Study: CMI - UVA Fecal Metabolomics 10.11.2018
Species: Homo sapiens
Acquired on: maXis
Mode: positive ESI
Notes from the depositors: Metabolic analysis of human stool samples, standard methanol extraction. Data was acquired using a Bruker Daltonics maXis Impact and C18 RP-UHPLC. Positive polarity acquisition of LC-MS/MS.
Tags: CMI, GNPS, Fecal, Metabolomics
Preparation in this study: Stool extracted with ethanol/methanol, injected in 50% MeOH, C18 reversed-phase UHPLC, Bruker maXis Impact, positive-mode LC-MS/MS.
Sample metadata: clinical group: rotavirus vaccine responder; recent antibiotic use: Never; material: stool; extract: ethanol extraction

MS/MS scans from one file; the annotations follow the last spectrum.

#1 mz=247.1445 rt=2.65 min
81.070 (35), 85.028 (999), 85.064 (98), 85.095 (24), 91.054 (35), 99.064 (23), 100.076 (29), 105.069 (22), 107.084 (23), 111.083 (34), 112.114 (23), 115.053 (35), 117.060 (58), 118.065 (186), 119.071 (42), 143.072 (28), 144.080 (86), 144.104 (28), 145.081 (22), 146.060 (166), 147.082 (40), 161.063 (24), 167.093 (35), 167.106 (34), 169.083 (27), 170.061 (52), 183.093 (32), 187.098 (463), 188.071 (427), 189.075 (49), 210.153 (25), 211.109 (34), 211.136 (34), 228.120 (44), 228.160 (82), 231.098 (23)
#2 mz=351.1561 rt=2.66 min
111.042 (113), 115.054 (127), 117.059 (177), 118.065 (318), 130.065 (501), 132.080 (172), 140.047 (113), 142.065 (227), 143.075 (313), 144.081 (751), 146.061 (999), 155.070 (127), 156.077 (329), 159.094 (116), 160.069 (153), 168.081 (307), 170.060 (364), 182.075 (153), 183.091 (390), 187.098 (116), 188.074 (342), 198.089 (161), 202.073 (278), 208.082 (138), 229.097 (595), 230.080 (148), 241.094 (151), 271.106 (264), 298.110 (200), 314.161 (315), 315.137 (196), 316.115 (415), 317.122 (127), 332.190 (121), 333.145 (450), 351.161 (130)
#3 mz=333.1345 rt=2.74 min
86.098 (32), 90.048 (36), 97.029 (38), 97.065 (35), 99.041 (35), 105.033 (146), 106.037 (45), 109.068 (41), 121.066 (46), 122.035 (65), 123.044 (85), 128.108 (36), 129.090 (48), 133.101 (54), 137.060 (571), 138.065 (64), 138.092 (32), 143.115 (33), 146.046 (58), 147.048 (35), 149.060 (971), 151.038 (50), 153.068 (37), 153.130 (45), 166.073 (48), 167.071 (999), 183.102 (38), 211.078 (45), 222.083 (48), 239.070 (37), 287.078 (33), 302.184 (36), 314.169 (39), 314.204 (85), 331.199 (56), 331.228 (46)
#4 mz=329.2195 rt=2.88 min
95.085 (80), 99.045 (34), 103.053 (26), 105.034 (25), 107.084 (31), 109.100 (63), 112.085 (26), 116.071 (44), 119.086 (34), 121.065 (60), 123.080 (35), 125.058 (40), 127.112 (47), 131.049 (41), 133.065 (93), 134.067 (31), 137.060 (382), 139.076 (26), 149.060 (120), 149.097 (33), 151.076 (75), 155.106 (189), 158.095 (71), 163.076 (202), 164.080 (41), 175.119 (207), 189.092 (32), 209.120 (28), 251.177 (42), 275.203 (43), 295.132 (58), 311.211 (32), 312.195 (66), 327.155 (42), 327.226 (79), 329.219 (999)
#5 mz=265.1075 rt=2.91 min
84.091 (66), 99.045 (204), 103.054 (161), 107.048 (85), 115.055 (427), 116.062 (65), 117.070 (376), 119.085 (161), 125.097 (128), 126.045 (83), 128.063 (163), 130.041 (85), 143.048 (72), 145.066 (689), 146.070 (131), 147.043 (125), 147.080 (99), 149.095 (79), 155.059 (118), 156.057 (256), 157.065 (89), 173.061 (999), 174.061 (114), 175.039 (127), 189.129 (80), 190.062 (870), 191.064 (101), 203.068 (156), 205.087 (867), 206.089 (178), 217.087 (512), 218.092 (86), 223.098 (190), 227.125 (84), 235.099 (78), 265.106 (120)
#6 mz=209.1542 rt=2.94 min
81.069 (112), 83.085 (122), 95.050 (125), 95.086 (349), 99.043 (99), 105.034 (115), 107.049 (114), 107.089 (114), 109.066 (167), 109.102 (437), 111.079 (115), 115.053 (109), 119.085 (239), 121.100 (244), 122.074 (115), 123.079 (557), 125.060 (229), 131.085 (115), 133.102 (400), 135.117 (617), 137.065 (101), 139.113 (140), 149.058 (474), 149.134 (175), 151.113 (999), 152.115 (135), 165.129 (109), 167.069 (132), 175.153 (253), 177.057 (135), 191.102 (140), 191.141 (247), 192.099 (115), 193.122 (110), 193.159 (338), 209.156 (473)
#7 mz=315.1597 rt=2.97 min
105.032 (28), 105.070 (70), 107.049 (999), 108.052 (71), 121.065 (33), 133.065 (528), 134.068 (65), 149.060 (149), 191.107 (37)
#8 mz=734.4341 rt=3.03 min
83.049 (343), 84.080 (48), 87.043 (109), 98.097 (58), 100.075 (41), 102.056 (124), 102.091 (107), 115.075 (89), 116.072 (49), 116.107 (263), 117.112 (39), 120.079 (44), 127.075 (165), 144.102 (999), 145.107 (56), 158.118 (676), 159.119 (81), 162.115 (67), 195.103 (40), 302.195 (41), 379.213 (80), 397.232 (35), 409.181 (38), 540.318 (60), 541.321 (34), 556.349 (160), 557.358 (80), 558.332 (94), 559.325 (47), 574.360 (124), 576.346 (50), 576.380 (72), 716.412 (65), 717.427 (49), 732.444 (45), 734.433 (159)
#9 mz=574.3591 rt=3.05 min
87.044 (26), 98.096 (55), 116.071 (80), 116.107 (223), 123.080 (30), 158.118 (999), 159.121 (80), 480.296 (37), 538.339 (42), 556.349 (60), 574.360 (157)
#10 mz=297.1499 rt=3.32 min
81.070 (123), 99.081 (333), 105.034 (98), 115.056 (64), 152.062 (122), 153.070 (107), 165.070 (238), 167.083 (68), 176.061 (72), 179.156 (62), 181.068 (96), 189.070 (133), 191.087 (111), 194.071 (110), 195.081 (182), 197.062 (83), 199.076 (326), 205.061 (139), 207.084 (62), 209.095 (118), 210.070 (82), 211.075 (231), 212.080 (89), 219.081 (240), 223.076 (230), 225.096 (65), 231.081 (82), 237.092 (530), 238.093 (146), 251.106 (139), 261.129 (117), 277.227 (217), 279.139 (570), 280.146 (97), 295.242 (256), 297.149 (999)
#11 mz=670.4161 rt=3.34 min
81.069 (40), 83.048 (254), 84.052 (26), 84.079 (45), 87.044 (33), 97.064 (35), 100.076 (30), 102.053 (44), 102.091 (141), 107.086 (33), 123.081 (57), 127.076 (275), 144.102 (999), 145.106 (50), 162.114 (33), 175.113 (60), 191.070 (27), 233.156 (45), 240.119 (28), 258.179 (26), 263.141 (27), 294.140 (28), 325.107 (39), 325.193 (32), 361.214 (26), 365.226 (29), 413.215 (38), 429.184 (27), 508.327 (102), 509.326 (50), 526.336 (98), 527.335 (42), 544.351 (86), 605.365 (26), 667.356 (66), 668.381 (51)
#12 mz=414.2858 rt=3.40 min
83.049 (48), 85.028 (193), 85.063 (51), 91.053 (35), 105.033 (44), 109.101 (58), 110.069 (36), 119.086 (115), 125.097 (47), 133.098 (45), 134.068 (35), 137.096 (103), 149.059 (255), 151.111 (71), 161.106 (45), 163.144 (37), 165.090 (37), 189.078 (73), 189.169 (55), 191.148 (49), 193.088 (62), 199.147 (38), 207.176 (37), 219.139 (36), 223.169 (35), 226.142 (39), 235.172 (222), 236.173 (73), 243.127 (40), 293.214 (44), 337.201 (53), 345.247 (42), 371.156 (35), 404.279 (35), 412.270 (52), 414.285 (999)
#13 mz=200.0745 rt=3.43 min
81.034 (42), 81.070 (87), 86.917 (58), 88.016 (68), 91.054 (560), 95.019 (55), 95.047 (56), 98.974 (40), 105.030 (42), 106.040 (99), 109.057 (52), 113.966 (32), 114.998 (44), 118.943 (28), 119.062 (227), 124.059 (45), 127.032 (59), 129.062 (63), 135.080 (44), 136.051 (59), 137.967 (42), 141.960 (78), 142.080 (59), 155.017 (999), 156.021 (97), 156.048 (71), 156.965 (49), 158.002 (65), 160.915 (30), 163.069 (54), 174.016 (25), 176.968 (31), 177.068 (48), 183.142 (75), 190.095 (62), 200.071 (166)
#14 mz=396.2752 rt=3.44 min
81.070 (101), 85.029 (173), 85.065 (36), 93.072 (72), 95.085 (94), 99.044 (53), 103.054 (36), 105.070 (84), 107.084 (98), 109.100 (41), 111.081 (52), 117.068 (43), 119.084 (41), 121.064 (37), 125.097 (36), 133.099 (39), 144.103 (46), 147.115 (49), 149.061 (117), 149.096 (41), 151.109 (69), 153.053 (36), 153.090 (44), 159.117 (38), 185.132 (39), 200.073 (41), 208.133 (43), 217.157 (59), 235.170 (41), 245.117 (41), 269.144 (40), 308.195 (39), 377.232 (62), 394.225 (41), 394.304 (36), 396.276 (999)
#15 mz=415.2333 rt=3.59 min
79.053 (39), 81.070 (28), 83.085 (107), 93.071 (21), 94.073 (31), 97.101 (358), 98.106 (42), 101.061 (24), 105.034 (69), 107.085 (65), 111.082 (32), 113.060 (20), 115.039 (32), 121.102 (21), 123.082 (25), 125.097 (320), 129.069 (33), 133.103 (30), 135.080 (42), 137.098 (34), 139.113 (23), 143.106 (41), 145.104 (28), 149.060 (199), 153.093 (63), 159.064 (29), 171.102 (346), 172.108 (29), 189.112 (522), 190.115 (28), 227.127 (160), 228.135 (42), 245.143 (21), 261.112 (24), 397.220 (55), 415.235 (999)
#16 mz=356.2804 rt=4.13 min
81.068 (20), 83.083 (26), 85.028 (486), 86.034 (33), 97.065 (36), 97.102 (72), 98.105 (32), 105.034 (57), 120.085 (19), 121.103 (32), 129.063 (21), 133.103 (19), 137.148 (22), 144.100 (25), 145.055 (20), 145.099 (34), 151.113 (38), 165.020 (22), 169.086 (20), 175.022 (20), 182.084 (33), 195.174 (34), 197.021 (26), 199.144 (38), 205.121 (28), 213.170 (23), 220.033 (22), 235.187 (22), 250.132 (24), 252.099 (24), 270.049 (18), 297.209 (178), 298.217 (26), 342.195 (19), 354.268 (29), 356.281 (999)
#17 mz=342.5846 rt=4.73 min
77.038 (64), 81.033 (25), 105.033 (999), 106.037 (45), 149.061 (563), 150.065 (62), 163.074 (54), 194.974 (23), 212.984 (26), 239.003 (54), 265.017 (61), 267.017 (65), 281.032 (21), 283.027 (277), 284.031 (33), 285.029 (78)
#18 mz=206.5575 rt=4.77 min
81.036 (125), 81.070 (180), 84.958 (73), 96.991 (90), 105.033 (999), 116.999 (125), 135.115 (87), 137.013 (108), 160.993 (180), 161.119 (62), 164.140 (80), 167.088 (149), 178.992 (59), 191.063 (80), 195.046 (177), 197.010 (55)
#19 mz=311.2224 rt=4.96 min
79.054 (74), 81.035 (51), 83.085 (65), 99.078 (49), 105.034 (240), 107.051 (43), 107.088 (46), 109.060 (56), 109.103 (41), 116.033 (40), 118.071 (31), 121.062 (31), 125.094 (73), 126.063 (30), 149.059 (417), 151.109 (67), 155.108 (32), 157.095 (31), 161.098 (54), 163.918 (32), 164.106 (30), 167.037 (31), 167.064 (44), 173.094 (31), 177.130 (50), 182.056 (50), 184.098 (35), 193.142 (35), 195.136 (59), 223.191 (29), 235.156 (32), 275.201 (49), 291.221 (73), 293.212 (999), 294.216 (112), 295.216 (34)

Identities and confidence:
1 (247.1445): Ion formula C14H19N2O2+; adduct and structure open.
Annotated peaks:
- 85.028 = C4H5O2+
- 85.064 = C5H9O+
- 118.065 = C8H8N+
- 146.060 = C9H8NO+
- 170.061 = C11H8NO+ (loss of C3H11NO)
- 188.071 = C11H10NO2+ (loss of C3H9N)
2 (351.1561): Likely formula C17H22N2O6 ([M+H]+, ion C17H23N2O6+).
Annotated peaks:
- 115.054 = C9H7+
- 118.065 = C8H8N+
- 130.065 = C9H8N+
- 132.080 = C9H10N+
- 140.047 = C7H8O3+•
- 142.065 = C10H8N+
- 144.081 = C10H10N+
- 146.061 = C9H8NO+
- 155.070 = C8H11O3+
- 168.081 = C12H10N+
- 170.060 = C11H8NO+
- 183.091 = C12H11N2+
- 187.098 = C9H15O4+
- 198.089 = C10H14O4+•
- 202.073 = C11H10N2O2+•
- 208.082 = C7H14NO6+
- 229.097 = C13H13N2O2+
- 241.094 = C11H15NO5+•
- 271.106 = C12H17NO6+•
- 333.145 = C17H21N2O5+ (loss of H2O)
3 (333.1345): Ion formula C18H21O6+; adduct and structure open. This ion alone may not settle the call. (p = 0.91).
Annotated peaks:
- 105.033 = C7H5O+
- 123.044 = C7H7O2+
- 129.090 = C7H13O2+
- 133.101 = C10H13+
- 137.060 = C8H9O2+
- 149.060 = C9H9O2+
- 151.038 = C8H7O3+
- 167.071 = C9H11O3+
4 (329.2195): Likely formula C15H28N4O4 ([M+H]+, ion C15H29N4O4+). Class: Carboxylic acids and derivatives.
Annotated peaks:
- 95.085 = C7H11+
- 99.045 = C5H7O2+
- 105.034 = C7H5O+
- 109.100 = C8H13+
- 116.071 = C5H10NO2+
- 119.086 = C9H11+
- 121.065 = C8H9O+
- 123.080 = C8H11O+
- 125.058 = C5H7N3O+•
- 127.112 = C8H15O+
- 131.049 = C9H7O+
- 133.065 = C9H9O+
- 137.060 = C8H9O2+
- 139.076 = C8H11O2+
- 149.060 = C9H9O2+
- 149.097 = C10H13O+
- 151.076 = C9H11O2+
- 155.106 = C9H15O2+
- 163.076 = C10H11O2+
- 175.119 = C6H15N4O2+
- 329.219 = precursor
5 (265.1075): Ion formula C14H17O5+; adduct and structure open.
Annotated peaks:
- 99.045 = C5H7O2+
- 103.054 = C8H7+
- 115.055 = C9H7+
- 117.070 = C9H9+
- 119.085 = C9H11+
- 125.097 = C8H13O+
- 128.063 = C10H8+•
- 145.066 = C10H9O+
- 147.043 = C9H7O2+
- 147.080 = C10H11O+
- 156.057 = C11H8O+•
- 157.065 = C11H9O+
- 173.061 = C11H9O2+ (loss of C3H8O3)
- 175.039 = C10H7O3+ (loss of C4H10O2)
- 190.062 = C11H10O3+•
- 205.087 = C12H13O3+ (loss of C2H4O2)
- 217.087 = C13H13O3+ (loss of CH4O2)
- 265.106 = precursor
6 (209.1542): Ion formula C13H21O2+; adduct and structure open. (p = 0.98).
Annotated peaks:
- 81.069 = C6H9+
- 83.085 = C6H11+
- 95.050 = C6H7O+
- 95.086 = C7H11+
- 105.034 = C7H5O+
- 107.049 = C7H7O+
- 109.066 = C7H9O+
- 109.102 = C8H13+
- 119.085 = C9H11+ (loss of C4H10O2)
- 125.060 = C7H9O2+ (loss of C6H12)
- 133.102 = C10H13+ (loss of C3H8O2)
- 135.117 = C10H15+ (loss of C3H6O2)
- 139.113 = C9H15O+ (loss of C4H6O)
- 151.113 = C10H15O+ (loss of C3H6O)
- 193.122 = C12H17O2+ (loss of CH4)
- 209.156 = precursor
7 (315.1597): Neutral formula C19H22O4 ([M+H]+); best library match Platyphyllonol, SMILES O=C(CCc1ccc(O)cc1)CC(O)CCc1ccc(O)cc1. Belongs to Phenylpropanoids and polyketides > Diarylheptanoids.
Annotated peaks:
- 105.070 = C8H9+
- 107.049 = C7H7O+ hydroxybenzyl
- 121.065 = C8H9O+
- 133.065 = C9H9O+
8 (734.4341): Likely formula C36H63NO14 ([M+H]+, ion C36H64NO14+).
Annotated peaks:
- 83.049 = C5H7O+
- 87.043 = C4H7O2+
- 98.097 = C6H12N+
- 100.075 = C5H10NO+
- 102.056 = C4H8NO2+
- 102.091 = C5H12NO+
- 115.075 = C6H11O2+
- 116.107 = C6H14NO+
- 127.075 = C7H11O2+
- 144.102 = C7H14NO2+
- 158.118 = C8H16NO2+
- 379.213 = C21H31O6+
- 540.318 = C28H46NO9+
- 556.349 = C29H50NO9+
- 574.360 = C29H52NO10+
- 734.433 = precursor
9 (574.3591): Ion formula C29H52NO10+; adduct and structure open.
Annotated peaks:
- 98.096 = C6H12N+
- 116.071 = C5H10NO2+
- 116.107 = C6H14NO+
- 158.118 = C8H16NO2+
- 538.339 = C29H48NO8+ (loss of 2 H2O)
- 556.349 = C29H50NO9+ (loss of H2O)
- 574.360 = precursor
10 (297.1499): Ion formula probably C19H21O3+.
Annotated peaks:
- 81.070 = C6H9+
- 99.081 = C6H11O+
- 105.034 = C7H5O+
- 152.062 = C12H8+•
- 153.070 = C12H9+
- 165.070 = C13H9+
- 191.087 = C15H11+
- 195.081 = C14H11O+
- 199.076 = C13H11O2+ (loss of C6H10O)
- 211.075 = C14H11O2+ (loss of C5H10O)
- 219.081 = C16H11O+ (loss of C3H10O2)
- 223.076 = C15H11O2+ (loss of C4H10O)
- 231.081 = C17H11O+ (loss of C2H10O2)
- 237.092 = C16H13O2+ (loss of C3H8O)
- 251.106 = C17H15O2+ (loss of C2H6O)
- 261.129 = C19H17O+ (loss of 2 H2O)
- 279.139 = C19H19O2+ (loss of H2O)
- 280.146 = C19H20O2+•
- 297.149 = precursor
11 (670.4161): Ion formula C35H60NO11+; adduct and structure open. Class: Organooxygen compounds. (p = 0.99).
Annotated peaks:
- 83.048 = C5H7O+
- 102.091 = C5H12NO+
- 123.081 = C8H11O+
- 127.076 = C7H11O2+
- 144.102 = C7H14NO2+
- 175.113 = C12H15O+
- 508.327 = C28H46NO7+
- 509.326 = C32H45O5+
- 544.351 = C28H50NO9+
12 (414.2858): Lipid: CAR 15:2;O2 (C22H39NO6, [M+H]+).
Annotated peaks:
- 83.049 = C5H7O+
- 85.028 = C4H5O2+
- 105.033 = C7H5O+
- 109.101 = C8H13+
- 119.086 = C9H11+
- 125.097 = C8H13O+
- 137.096 = C9H13O+
- 149.059 = C9H9O2+
- 165.090 = C10H13O2+
- 189.078 = C11H11NO2+•
- 219.139 = C14H19O2+
- 223.169 = C14H23O2+
- 293.214 = C21H27N+•
- 337.201 = C19H29O5+ (loss of C3H11NO)
- 414.285 = precursor
13 (200.0745): Ion formula C9H14NO2S+; adduct and structure open.
Annotated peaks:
- 81.034 = C5H5O+
- 81.070 = C6H9+
- 91.054 = C7H7+
- 135.080 = C9H11O+ (loss of H3NOS)
- 155.017 = C7H7O2S+ (loss of C2H7N)
- 156.048 = C7H10NOS+ (loss of C2H4O)
14 (396.2752): acylcarnitine; CAR 15:3;O; C22H37NO5; [M+H]+.
Annotated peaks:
- 81.070 = C6H9+
- 85.029 = C4H5O2+
- 85.065 = C5H9O+
- 99.044 = C5H7O2+
- 103.054 = C8H7+
- 105.070 = C8H9+
- 111.081 = C7H11O+
- 121.064 = C8H9O+
- 125.097 = C8H13O+
- 144.103 = C7H14NO2+
- 149.061 = C9H9O2+
- 149.096 = C10H13O+
- 153.090 = C9H13O2+
- 159.117 = C12H15+
- 208.133 = C12H18NO2+
- 235.170 = C15H23O2+
- 396.276 = precursor
15 (415.2333): Ion formula C21H35O8+; adduct and structure open.
Annotated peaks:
- 79.053 = C6H7+
- 81.070 = C6H9+
- 83.085 = C6H11+
- 97.101 = C7H13+
- 105.034 = C7H5O+
- 107.085 = C8H11+
- 115.039 = C5H7O3+
- 125.097 = C8H13O+
- 129.069 = C10H9+
- 135.080 = C9H11O+
- 139.113 = C9H15O+
- 143.106 = C8H15O2+
- 149.060 = C9H9O2+
- 171.102 = C9H15O3+
- 189.112 = C9H17O4+
- 415.235 = precursor
16 (356.2804): Ion formula C20H38NO4+; adduct and structure open. Class: Fatty Acyls. (p = 0.98).
Annotated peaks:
- 85.028 = C4H5O2+
- 97.065 = C6H9O+
- 97.102 = C7H13+
- 105.034 = C7H5O+
- 151.113 = C10H15O+
- 169.086 = C9H13O3+
- 195.174 = C13H23O+
- 356.281 = precursor
17 (342.5846): No annotation.
18 (206.5575): Unassigned.
19 (311.2224): Likely formula C18H30O4 ([M+H]+, ion C18H31O4+).
Annotated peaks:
- 79.054 = C6H7+
- 83.085 = C6H11+
- 105.034 = C7H5O+
- 275.201 = C18H27O2+ (loss of 2 H2O)
- 293.212 = C18H29O3+ (loss of H2O)
